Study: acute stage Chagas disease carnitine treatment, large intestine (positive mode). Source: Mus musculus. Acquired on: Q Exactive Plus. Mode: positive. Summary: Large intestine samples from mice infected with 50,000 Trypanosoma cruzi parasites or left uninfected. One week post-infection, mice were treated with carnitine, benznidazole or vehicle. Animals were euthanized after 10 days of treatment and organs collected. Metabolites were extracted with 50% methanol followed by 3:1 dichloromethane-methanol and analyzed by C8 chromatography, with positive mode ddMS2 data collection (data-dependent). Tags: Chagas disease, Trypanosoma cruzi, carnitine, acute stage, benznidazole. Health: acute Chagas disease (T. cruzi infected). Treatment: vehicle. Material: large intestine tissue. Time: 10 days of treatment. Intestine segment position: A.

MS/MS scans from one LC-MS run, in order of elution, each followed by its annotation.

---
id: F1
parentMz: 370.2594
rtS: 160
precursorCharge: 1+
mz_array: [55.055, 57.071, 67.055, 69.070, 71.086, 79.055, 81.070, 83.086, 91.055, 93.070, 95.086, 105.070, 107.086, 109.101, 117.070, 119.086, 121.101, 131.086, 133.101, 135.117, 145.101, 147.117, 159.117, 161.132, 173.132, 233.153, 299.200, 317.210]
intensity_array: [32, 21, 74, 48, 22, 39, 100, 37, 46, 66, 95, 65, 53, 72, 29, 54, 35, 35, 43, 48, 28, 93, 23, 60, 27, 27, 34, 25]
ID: The ion is C20H36NO5+.
Peak formulas, by exact mass: 299.200 C20H27O2+ | 173.132 C13H17+ | 161.132 C12H17+ | 159.117 C12H15+ | 147.117 C11H15+ | 145.101 C11H13+ | 135.117 C10H15+ | 133.101 C10H13+ | 131.086 C10H11+ | 121.101 C9H13+ | 119.086 C9H11+ | 117.070 C9H9+ | 109.101 C8H13+ | 107.086 C8H11+ | 105.070 C8H9+ | 95.086 C7H11+ | 93.070 C7H9+ | 91.055 C7H7+ | 83.086 C6H11+ | 81.070 C6H9+ | 79.055 C6H7+ | 71.086 C5H11+ | 69.070 C5H9+ | 67.055 C5H7+ | 57.071 C4H9+ | 55.055 C4H7+

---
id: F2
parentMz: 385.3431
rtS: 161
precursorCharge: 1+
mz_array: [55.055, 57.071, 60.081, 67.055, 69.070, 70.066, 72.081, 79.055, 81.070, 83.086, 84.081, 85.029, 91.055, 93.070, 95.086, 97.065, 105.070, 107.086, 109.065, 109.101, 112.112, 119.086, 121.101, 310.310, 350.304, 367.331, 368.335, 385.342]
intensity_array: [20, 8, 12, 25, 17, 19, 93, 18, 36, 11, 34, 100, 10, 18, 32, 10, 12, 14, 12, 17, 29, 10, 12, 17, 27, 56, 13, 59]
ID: Ion C22H45N2O3+, likely [M+H]+ of C22H44N2O3; structure open.
Peak formulas, by exact mass: 385.342 C22H45N2O3+ (precursor) | 367.331 C22H43N2O2+ | 350.304 C22H40NO2+ | 310.310 C20H40NO+ | 121.101 C9H13+ | 119.086 C9H11+ | 112.112 C7H14N+ | 109.101 C8H13+ | 109.065 C7H9O+ | 107.086 C8H11+ | 105.070 C8H9+ | 97.065 C6H9O+ | 95.086 C7H11+ | 93.070 C7H9+ | 91.055 C7H7+ | 85.029 C4H5O2+ | 84.081 C5H10N+ | 83.086 C6H11+ | 81.070 C6H9+ | 79.055 C6H7+ | 72.081 C4H10N+ | 70.066 C4H8N+ | 69.070 C5H9+ | 67.055 C5H7+ | 60.081 C3H10N+ | 57.071 C4H9+ | 55.055 C4H7+

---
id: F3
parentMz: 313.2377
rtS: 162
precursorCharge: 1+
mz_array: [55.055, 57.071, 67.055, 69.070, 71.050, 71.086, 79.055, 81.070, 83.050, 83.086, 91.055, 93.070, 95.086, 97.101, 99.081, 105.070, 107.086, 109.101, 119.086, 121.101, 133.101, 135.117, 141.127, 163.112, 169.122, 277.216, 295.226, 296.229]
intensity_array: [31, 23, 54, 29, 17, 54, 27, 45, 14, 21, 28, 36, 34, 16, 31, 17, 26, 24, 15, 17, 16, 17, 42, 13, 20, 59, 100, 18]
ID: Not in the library, but it fragments like FA 18:3;O offset by +18.0106 = +H2O. Ion formula C18H33O4+. Suggests water added: a hydrated form, or a less dehydrated ion of the same compound. The formula is firmer than the structure.
Peak formulas, by exact mass: 295.226 C18H31O3+ | 277.216 C18H29O2+ | 169.122 C10H17O2+ | 163.112 C11H15O+ | 141.127 C9H17O+ | 135.117 C10H15+ | 133.101 C10H13+ | 121.101 C9H13+ | 119.086 C9H11+ | 109.101 C8H13+ | 107.086 C8H11+ | 105.070 C8H9+ | 99.081 C6H11O+ | 97.101 C7H13+ | 95.086 C7H11+ | 93.070 C7H9+ | 91.055 C7H7+ | 83.086 C6H11+ | 83.050 C5H7O+ | 81.070 C6H9+ | 79.055 C6H7+ | 71.086 C5H11+ | 71.050 C4H7O+ | 69.070 C5H9+ | 67.055 C5H7+ | 57.071 C4H9+ | 55.055 C4H7+

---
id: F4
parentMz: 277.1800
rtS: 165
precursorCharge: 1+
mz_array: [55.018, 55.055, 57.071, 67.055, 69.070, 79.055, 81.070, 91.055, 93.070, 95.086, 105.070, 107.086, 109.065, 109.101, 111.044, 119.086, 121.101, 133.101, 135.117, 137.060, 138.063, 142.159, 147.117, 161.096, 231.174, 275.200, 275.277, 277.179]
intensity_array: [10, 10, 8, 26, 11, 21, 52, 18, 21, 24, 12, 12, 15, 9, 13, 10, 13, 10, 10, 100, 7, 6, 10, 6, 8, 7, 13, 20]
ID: The ion is C17H25O3+.
Peak formulas, by exact mass: 277.179 C17H25O3+ (precursor) | 231.174 C16H23O+ | 161.096 C11H13O+ | 147.117 C11H15+ | 137.060 C8H9O2+ | 135.117 C10H15+ | 133.101 C10H13+ | 121.101 C9H13+ | 119.086 C9H11+ | 111.044 C6H7O2+ | 109.101 C8H13+ | 109.065 C7H9O+ | 107.086 C8H11+ | 105.070 C8H9+ | 95.086 C7H11+ | 93.070 C7H9+ | 91.055 C7H7+ | 81.070 C6H9+ | 79.055 C6H7+ | 69.070 C5H9+ | 67.055 C5H7+ | 57.071 C4H9+ | 55.055 C4H7+ | 55.018 C3H3O+

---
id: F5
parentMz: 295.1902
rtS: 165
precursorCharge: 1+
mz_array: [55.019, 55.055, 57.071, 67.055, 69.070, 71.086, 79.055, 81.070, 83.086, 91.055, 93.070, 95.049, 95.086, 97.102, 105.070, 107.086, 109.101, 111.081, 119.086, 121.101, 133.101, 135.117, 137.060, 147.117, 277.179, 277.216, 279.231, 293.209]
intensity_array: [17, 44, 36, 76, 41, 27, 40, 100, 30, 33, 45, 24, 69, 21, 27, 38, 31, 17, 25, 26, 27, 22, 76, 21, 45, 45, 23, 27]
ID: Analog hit: FA 18:3;O2 | [M+H-H2O]+ | delta +1.9793 | +O -CH2. That gives C17H27O4+. The formula is firmer than the structure.
Peak formulas, by exact mass: 277.179 C17H25O3+ | 147.117 C11H15+ | 137.060 C8H9O2+ | 135.117 C10H15+ | 133.101 C10H13+ | 121.101 C9H13+ | 119.086 C9H11+ | 111.081 C7H11O+ | 109.101 C8H13+ | 107.086 C8H11+ | 105.070 C8H9+ | 97.102 C7H13+ | 95.086 C7H11+ | 95.049 C6H7O+ | 93.070 C7H9+ | 91.055 C7H7+ | 83.086 C6H11+ | 81.070 C6H9+ | 79.055 C6H7+ | 69.070 C5H9+ | 67.055 C5H7+ | 55.055 C4H7+ | 55.019 C3H3O+

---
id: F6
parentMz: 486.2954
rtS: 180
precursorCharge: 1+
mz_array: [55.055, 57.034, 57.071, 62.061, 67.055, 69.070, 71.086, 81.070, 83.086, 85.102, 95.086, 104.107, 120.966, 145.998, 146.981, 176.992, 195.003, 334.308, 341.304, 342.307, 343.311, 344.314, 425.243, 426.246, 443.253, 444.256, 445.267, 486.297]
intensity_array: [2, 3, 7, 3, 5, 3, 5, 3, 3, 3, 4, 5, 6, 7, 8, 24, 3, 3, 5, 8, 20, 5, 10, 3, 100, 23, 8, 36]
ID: The ion is C23H46NNaO6P+.
Peak formulas, by exact mass: 486.297 C23H46NNaO6P+ (precursor) | 443.253 C21H41NaO6P+ | 425.243 C21H39NaO5P+ | 176.992 C3H7NaO5P+ | 146.981 C2H5NaO4P+ | 145.998 C2H6NNaO3P+ | 104.107 C5H14NO+ | 71.086 C5H11+ | 67.055 C5H7+ | 57.071 C4H9+

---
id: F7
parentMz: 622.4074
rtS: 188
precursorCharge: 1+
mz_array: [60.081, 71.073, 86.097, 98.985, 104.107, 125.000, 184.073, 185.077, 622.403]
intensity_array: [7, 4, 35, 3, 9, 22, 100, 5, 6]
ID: Ion C31H61NO9P+, likely [M]+ of C31H61NO9P; structure open.
Peak formulas, by exact mass: 622.403 C31H61NO9P+ (precursor) | 184.073 C5H15NO4P+ | 125.000 C2H6O4P+ | 104.107 C5H14NO+ | 86.097 C5H12N+ | 60.081 C3H10N+

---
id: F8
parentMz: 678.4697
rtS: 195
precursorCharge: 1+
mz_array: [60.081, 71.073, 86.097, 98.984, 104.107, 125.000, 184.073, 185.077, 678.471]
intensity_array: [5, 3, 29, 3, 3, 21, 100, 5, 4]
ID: The ion is C35H69NO9P+.
Peak formulas, by exact mass: 678.471 C35H69NO9P+ (precursor) | 184.073 C5H15NO4P+ | 125.000 C2H6O4P+ | 86.097 C5H12N+ | 60.081 C3H10N+

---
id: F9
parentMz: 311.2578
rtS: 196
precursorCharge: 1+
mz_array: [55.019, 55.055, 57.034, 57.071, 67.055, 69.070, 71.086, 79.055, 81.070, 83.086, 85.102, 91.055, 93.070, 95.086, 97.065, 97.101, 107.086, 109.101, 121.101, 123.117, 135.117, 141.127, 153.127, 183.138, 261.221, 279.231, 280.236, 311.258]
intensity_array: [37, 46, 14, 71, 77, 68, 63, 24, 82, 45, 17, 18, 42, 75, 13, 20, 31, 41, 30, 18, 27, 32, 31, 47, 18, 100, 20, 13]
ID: The ion is C19H35O3+.
Peak formulas, by exact mass: 311.258 C19H35O3+ (precursor) | 279.231 C18H31O2+ | 261.221 C18H29O+ | 183.138 C11H19O2+ | 153.127 C10H17O+ | 141.127 C9H17O+ | 135.117 C10H15+ | 123.117 C9H15+ | 121.101 C9H13+ | 109.101 C8H13+ | 107.086 C8H11+ | 97.101 C7H13+ | 97.065 C6H9O+ | 95.086 C7H11+ | 93.070 C7H9+ | 91.055 C7H7+ | 85.102 C6H13+ | 83.086 C6H11+ | 81.070 C6H9+ | 79.055 C6H7+ | 71.086 C5H11+ | 69.070 C5H9+ | 67.055 C5H7+ | 57.071 C4H9+ | 57.034 C3H5O+ | 55.055 C4H7+ | 55.019 C3H3O+

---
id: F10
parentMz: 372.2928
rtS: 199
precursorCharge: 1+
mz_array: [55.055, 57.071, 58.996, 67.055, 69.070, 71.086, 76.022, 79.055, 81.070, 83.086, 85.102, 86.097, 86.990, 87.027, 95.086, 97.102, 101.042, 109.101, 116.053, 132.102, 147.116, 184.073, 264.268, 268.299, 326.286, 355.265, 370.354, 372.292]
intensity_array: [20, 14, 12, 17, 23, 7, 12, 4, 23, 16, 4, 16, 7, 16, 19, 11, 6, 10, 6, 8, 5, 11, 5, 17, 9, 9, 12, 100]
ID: Formula only (level 4): C21H41NO2S, [M+H]+.
Peak formulas, by exact mass: 372.292 C21H42NO2S+ (precursor) | 268.299 C18H38N+ | 264.268 C18H34N+ | 147.116 C11H15+ | 132.102 C6H14NO2+ | 116.053 C5H10NS+ | 109.101 C8H13+ | 101.042 C5H9S+ | 97.102 C7H13+ | 95.086 C7H11+ | 87.027 C4H7S+ | 86.990 C3H3OS+ | 86.097 C5H12N+ | 85.102 C6H13+ | 83.086 C6H11+ | 81.070 C6H9+ | 79.055 C6H7+ | 76.022 C2H6NS+ | 71.086 C5H11+ | 69.070 C5H9+ | 67.055 C5H7+ | 58.996 C2H3S+ | 57.071 C4H9+ | 55.055 C4H7+

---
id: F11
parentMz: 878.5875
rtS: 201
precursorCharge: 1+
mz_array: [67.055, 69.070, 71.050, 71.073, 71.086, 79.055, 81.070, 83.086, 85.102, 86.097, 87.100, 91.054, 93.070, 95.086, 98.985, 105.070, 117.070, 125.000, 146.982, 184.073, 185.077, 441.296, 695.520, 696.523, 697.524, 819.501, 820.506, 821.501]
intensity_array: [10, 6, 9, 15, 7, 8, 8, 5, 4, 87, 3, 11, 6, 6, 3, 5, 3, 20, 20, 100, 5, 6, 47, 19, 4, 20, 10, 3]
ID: The ion is C47H86NNaO10P+. This ion alone may not settle the call.
Peak formulas, by exact mass: 146.982 C2H5NaO4P+ | 105.070 C8H9+ | 95.086 C7H11+ | 93.070 C7H9+ | 91.054 C7H7+ | 86.097 C5H12N+ | 83.086 C6H11+ | 81.070 C6H9+ | 79.055 C6H7+ | 71.086 C5H11+ | 71.050 C4H7O+ | 69.070 C5H9+ | 67.055 C5H7+

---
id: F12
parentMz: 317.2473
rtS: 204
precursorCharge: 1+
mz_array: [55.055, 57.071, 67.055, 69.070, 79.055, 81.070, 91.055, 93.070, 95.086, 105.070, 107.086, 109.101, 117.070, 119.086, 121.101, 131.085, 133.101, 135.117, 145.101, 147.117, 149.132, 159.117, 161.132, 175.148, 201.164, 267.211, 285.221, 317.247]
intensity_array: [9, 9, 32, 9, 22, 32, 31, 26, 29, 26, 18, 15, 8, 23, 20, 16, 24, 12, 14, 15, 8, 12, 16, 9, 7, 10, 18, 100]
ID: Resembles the [M+H-H2O]+ spectrum of FA 20:4;O (m/z 303.2319); the precursor differs by +CH2. That gives C21H33O2+. Likely change: one more CH2 (methylated form or homolog). The scaffold is a hypothesis.
Peak formulas, by exact mass: 317.247 C21H33O2+ (precursor) | 285.221 C20H29O+ | 201.164 C15H21+ | 175.148 C13H19+ | 161.132 C12H17+ | 159.117 C12H15+ | 149.132 C11H17+ | 147.117 C11H15+ | 145.101 C11H13+ | 135.117 C10H15+ | 133.101 C10H13+ | 131.085 C10H11+ | 121.101 C9H13+ | 119.086 C9H11+ | 117.070 C9H9+ | 109.101 C8H13+ | 107.086 C8H11+ | 105.070 C8H9+ | 95.086 C7H11+ | 93.070 C7H9+ | 91.055 C7H7+ | 81.070 C6H9+ | 79.055 C6H7+ | 69.070 C5H9+ | 67.055 C5H7+ | 57.071 C4H9+ | 55.055 C4H7+

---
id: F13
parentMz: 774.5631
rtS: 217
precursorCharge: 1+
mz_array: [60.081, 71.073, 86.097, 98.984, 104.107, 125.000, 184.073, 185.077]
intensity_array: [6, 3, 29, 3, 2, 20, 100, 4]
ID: The ion is C42H81NO9P+.
Peak formulas, by exact mass: 184.073 C5H15NO4P+ | 125.000 C2H6O4P+ | 86.097 C5H12N+ | 60.081 C3H10N+

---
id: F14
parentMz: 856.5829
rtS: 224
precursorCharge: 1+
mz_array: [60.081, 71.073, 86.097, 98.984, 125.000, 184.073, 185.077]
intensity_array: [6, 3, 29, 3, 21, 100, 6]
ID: PC 42:9, C50H82NO8P, [M+H]+; phosphatidylcholine by its class-specific fragments. Only the total of carbons and double bonds is known.
Peak formulas, by exact mass: 184.073 C5H15NO4P+ | 125.000 C2H6O4P+ | 86.097 C5H12N+ | 60.081 C3H10N+

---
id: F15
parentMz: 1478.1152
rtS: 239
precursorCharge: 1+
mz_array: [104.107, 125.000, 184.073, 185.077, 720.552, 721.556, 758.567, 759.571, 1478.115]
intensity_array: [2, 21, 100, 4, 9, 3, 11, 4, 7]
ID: No confident match or formula.

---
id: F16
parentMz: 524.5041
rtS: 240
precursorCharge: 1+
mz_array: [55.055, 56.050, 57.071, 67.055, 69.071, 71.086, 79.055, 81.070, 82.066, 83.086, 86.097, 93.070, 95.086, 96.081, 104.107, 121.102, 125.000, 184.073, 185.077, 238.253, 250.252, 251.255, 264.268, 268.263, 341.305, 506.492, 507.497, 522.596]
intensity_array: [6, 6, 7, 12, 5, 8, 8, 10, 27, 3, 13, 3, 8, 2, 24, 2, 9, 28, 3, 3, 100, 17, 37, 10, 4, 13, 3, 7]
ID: Ion C33H66NO3+, likely [M+H]+ of C33H65NO3; structure open.
Peak formulas, by exact mass: 506.492 C33H64NO2+ | 268.263 C17H34NO+ | 250.252 C17H32N+ | 104.107 C5H14NO+ | 95.086 C7H11+ | 86.097 C5H12N+ | 82.066 C5H8N+ | 81.070 C6H9+ | 79.055 C6H7+ | 71.086 C5H11+ | 69.071 C5H9+ | 67.055 C5H7+ | 57.071 C4H9+ | 56.050 C3H6N+ | 55.055 C4H7+

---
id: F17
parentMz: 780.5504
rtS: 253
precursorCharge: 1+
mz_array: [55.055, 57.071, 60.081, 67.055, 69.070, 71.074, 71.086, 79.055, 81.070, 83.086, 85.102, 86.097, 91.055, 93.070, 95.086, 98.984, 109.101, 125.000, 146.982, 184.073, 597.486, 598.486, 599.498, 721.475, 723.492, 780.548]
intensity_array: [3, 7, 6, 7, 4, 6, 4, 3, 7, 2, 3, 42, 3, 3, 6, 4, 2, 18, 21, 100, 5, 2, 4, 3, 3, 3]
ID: The ion is C42H80NNaO8P+. Likely class: Glycerophospholipids. This ion alone may not settle the call.
Peak formulas, by exact mass: 780.548 C42H80NNaO8P+ (precursor) | 146.982 C2H5NaO4P+ | 95.086 C7H11+ | 86.097 C5H12N+ | 81.070 C6H9+ | 71.086 C5H11+ | 69.070 C5H9+ | 67.055 C5H7+ | 60.081 C3H10N+ | 57.071 C4H9+

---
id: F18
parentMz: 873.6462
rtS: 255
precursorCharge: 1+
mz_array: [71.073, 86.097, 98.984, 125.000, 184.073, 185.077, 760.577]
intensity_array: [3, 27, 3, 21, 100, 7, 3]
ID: No annotation.

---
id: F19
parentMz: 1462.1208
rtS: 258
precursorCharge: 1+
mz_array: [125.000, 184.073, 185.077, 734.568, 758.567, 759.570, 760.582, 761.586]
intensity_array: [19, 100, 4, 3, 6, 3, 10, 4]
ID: No annotation.

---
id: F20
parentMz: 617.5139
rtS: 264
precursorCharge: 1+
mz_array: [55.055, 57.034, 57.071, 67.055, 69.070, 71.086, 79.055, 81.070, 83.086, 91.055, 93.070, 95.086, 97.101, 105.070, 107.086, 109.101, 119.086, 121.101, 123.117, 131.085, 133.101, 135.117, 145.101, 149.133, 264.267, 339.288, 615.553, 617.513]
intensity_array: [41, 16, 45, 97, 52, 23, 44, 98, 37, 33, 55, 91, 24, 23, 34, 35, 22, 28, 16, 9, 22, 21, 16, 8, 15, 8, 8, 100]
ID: Tentative composition C39H69O5+.
Peak formulas, by exact mass: 617.513 C39H69O5+ (precursor) | 149.133 C11H17+ | 145.101 C11H13+ | 135.117 C10H15+ | 133.101 C10H13+ | 131.085 C10H11+ | 123.117 C9H15+ | 121.101 C9H13+ | 119.086 C9H11+ | 109.101 C8H13+ | 107.086 C8H11+ | 105.070 C8H9+ | 97.101 C7H13+ | 95.086 C7H11+ | 93.070 C7H9+ | 91.055 C7H7+ | 83.086 C6H11+ | 81.070 C6H9+ | 79.055 C6H7+ | 71.086 C5H11+ | 69.070 C5H9+ | 67.055 C5H7+ | 57.071 C4H9+ | 57.034 C3H5O+ | 55.055 C4H7+

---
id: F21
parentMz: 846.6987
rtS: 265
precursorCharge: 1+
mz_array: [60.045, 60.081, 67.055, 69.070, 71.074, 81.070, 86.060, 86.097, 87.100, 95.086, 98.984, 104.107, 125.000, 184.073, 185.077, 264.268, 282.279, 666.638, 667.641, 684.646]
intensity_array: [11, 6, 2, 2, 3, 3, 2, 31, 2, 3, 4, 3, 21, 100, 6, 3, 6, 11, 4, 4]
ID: Fragments are those of a phosphatidylcholine. Mass fits PC 40:0, C48H96NO8P, as [M+H]+.
Peak formulas, by exact mass: 666.638 C42H84NO4+ | 282.279 C18H36NO+ | 184.073 C5H15NO4P+ | 125.000 C2H6O4P+ | 86.097 C5H12N+ | 60.081 C3H10N+ | 60.045 C2H6NO+

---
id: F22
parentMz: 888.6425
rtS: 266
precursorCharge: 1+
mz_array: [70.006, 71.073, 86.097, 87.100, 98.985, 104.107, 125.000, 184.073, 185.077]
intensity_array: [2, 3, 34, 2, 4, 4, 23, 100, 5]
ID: Lipid PC 44:7 (C52H90NO8P, [M+H]+); chains and positions are not fixed.
Peak formulas, by exact mass: 184.073 C5H15NO4P+ | 125.000 C2H6O4P+ | 104.107 C5H14NO+ | 86.097 C5H12N+
